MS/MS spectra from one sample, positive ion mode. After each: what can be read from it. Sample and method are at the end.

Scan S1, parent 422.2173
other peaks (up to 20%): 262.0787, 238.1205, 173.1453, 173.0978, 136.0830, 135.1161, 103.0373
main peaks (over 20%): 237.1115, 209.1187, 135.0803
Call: Ion C22H32NO7+, likely [M+NH4]+ of C22H28O7; structure open. Likely class: Benzene and substituted derivatives. It comes off at 4.4 min.
Possible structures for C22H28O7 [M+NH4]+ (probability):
  CC(C)(c1ccc(OCC(O)CO)cc1)c1ccc(OCC(O)COC=O)cc1 (in silico): 19%
  CC(C)(c1ccc(OCC(O)CO)cc1)c1ccc(OCC(CO)OC=O)cc1 (in silico): 3%
  something else: 78%
Peak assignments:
  135.0803 = C9H11O+
  135.1161 = C10H15+
  209.1187 = C12H17O3+
  237.1115 = C13H17O4+ (C9H15NO3 lost)

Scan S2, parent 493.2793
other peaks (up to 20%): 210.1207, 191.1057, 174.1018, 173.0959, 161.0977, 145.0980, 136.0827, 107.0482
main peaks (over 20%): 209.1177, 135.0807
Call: Ion formula C27H41O8+; adduct and structure open. Likely class: Benzene and substituted derivatives. It comes off at 4.4 min.
Peak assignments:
  107.0482 = C7H7O+
  135.0807 = C9H11O+
  173.0959 = C12H13O+
  209.1177 = C12H17O3+

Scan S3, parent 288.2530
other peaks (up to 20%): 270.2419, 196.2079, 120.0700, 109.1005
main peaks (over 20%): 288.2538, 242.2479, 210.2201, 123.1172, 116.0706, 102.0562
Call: Ion formula C16H34NO3+; adduct and structure open. It comes off at 5.0 min.
Peak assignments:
  102.0562 = C4H8NO2+ (C12H26O lost)
  109.1005 = C8H13+ (C8H21NO3 lost)
  116.0706 = C5H10NO2+ (C11H24O lost)
  123.1172 = C9H15+ (C7H19NO3 lost)
  196.2079 = C13H26N+ (C3H8O3 lost)
  210.2201 = C14H28N+ (C2H6O3 lost)
  242.2479 = C15H32NO+ (CH2O2 lost)
  270.2419 = C16H32NO2+ (H2O lost)
  288.2538 = C16H34NO3+ precursor

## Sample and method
Instrument: maXis
Run type: blank
Method: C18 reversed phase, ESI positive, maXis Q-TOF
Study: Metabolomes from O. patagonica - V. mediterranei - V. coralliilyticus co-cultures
